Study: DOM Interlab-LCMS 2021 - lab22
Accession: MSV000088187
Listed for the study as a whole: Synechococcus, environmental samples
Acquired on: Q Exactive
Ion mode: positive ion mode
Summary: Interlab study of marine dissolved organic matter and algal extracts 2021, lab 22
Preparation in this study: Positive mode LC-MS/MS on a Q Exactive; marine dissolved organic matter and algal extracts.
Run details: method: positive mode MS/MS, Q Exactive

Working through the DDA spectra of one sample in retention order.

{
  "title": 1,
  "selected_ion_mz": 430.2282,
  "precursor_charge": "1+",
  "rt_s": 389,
  "ms2": [[59.0494, 160, "C3H7O+"], [87.0440, 370, "C4H7O2+"], [89.0596, 96, "C4H9O2+"], [103.0390, 533, "C4H7O3+"], [103.0755, 99, "C5H11O2+"], [117.0546, 999, "C5H9O3+"], [133.0860, 75, "C6H13O3+"], [147.0655, 50, "C6H11O4+"], [147.1016, 20], [153.0544, 20], [161.0808, 131, "C7H13O4+"], [303.1228, 25], [317.1022, 26], [331.1171, 61], [349.1279, 64], [359.1125, 25], [367.1391, 56], [377.1227, 44], [395.0970, 46], [395.1350, 105], [413.1441, 26], [430.2240, 140, "C17H36NO11+ precursor"]]
}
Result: Ion C17H36NO11+, likely [M+NH4]+ of C17H32O11; structure open. Likely class: Carboxylic acids and derivatives. Estimated probability 0.96.
Structure candidates for C17H32O11 [M+NH4]+, most likely first: COC(=O)COCCOCCOCCOCCOCCOCCOCC(=O)O 0.44 | other 0.56

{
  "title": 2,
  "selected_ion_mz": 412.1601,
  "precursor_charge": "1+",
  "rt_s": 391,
  "ms2": [[141.0551, 143, "C7H9O3+"], [159.0803, 142, "C11H11O+"], [189.0914, 173, "C12H13O2+"], [215.1066, 150, "C14H15O2+ loss of C5H11NO7"], [217.0862, 137, "C13H13O3+ loss of C6H13NO6"], [222.1126, 139, "C12H16NO3+ loss of C7H10O6"], [229.1226, 159, "C15H17O2+ loss of C4H9NO7"], [261.1122, 149, "C15H17O4+ loss of C4H9NO5"], [285.1122, 167, "C17H17O4+ loss of C2H9NO5"], [331.1180, 235, "C18H19O6+ loss of CH7NO3"], [334.1289, 485, "C17H20NO6+ loss of C2H6O3"], [348.1075, 189, "C17H18NO7+ loss of C2H8O2"], [350.2326, 150], [352.1393, 171, "C17H22NO7+ loss of C2H4O2"], [359.1118, 175, "C19H19O7+ loss of 2 H2O + NH3"], [359.1490, 417], [362.0873, 170], [362.1256, 183], [376.1407, 250], [377.0873, 160], [377.1240, 611, "C19H21O8+ loss of H2O + NH3"], [377.1587, 178], [380.1333, 525, "C18H22NO8+ loss of CH4O"], [394.1493, 999, "C19H24NO8+ loss of H2O"], [394.1867, 425], [395.1340, 603, "C19H23O9+ loss of NH3"], [395.1704, 155], [412.1596, 476, "C19H26NO9+ precursor"]]
}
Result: The ion is C19H26NO9+. Estimated probability 0.97.

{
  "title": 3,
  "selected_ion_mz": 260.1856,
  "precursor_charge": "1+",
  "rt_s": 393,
  "ms2": [[85.0285, 34], [99.0440, 999, "C5H7O2+ loss of C8H19NO2"], [114.0914, 24], [179.1069, 32], [185.0808, 20], [197.1177, 21], [201.1118, 70, "C10H17O4+ loss of C3H9N"], [242.0810, 54], [243.1229, 22], [260.1859, 288, "C13H26NO4+ precursor"]]
}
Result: The ion is C13H26NO4+. Estimated probability 1.00.
Structure candidates for C13H26NO4 [M]+, most likely first: [4-carboxy-3-(3-methylbutanoyloxy)butyl]-trimethylazanium, CC(C)CC(=O)OC(CC[N+](C)(C)C)CC(=O)O 0.08 | (4-carboxy-3-pentanoyloxybutyl)-trimethylazanium, CCCCC(=O)OC(CC[N+](C)(C)C)CC(=O)O 0.05 | other 0.87

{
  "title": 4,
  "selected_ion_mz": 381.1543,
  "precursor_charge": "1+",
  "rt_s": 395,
  "ms2": [[83.0492, 513, "C5H7O+"], [95.0492, 504, "C6H7O+"], [109.0649, 545, "C7H9O+"], [121.0649, 516, "C8H9O+"], [143.0857, 533, "C11H11+"], [163.0756, 528, "C10H11O2+"], [173.0965, 632, "C12H13O+"], [185.0965, 715, "C13H13O+ loss of C6H12O7"], [187.1119, 524, "C13H15O+ loss of C6H10O7"], [189.0915, 684, "C12H13O2+ loss of C7H12O6"], [201.0913, 558, "C13H13O2+ loss of C6H12O6"], [215.1067, 569, "C14H15O2+ loss of C5H10O6"], [229.0860, 514, "C14H13O3+ loss of C5H12O5"], [229.1224, 827, "C15H17O2+ loss of C4H8O6"], [231.1020, 657, "C14H15O3+ loss of C5H10O5"], [241.1227, 577, "C16H17O2+ loss of C3H8O6"], [243.1018, 872, "C15H15O3+ loss of C4H10O5"], [257.1172, 595, "C16H17O3+ loss of C3H8O5"], [271.1335, 554, "C17H19O3+ loss of C2H6O5"], [275.0916, 639, "C15H15O5+ loss of C4H10O3"], [285.0757, 501, "C16H13O5+ loss of C3H12O3"], [289.1072, 520, "C16H17O5+ loss of C3H8O3"], [317.1020, 621, "C17H17O6+ loss of C2H8O2"], [317.1373, 999, "C18H21O5+ loss of CH2O2 + H2O"], [335.1120, 560, "C17H19O7+ loss of C2H6O"], [345.1340, 756, "C19H21O6+ loss of 2 H2O"], [349.1407, 596], [363.1443, 685, "C19H23O7+ loss of H2O"]]
}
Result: Ion C19H25O8+, likely [M+H]+ of C19H24O8; structure open. Estimated probability 0.92.

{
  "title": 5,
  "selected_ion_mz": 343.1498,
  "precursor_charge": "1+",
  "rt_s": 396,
  "ms2": [[162.0788, 34], [173.0710, 108, "C10H9N2O+ loss of C5H14O6"], [175.0867, 30], [193.0969, 88, "C10H13N2O2+ loss of C5H10O5"], [195.0768, 22], [201.0657, 68], [205.0974, 52, "C11H13N2O2+ loss of C4H10O5"], [210.1001, 27], [219.0764, 30], [219.1017, 20], [221.0924, 32], [225.0868, 52, "C10H13N2O4+ loss of C5H10O3"], [233.0920, 282, "C12H13N2O3+ loss of C3H10O4"], [235.1080, 31], [240.1103, 24], [247.1080, 28], [251.1029, 30], [253.1182, 174, "C12H17N2O4+ loss of C3H6O3"], [265.1187, 46, "C13H17N2O4+ loss of C2H6O3"], [283.1293, 60, "C13H19N2O5+ loss of C2H4O2"], [293.1131, 999, "C14H17N2O5+ loss of CH6O2"], [307.1168, 20], [313.1392, 79, "C14H21N2O6+ loss of CH2O"], [343.1493, 159, "C15H23N2O7+ precursor"]]
}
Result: Ion C15H23N2O7+, likely [M+H]+ of C15H22N2O7; structure open. Estimated probability 0.98.
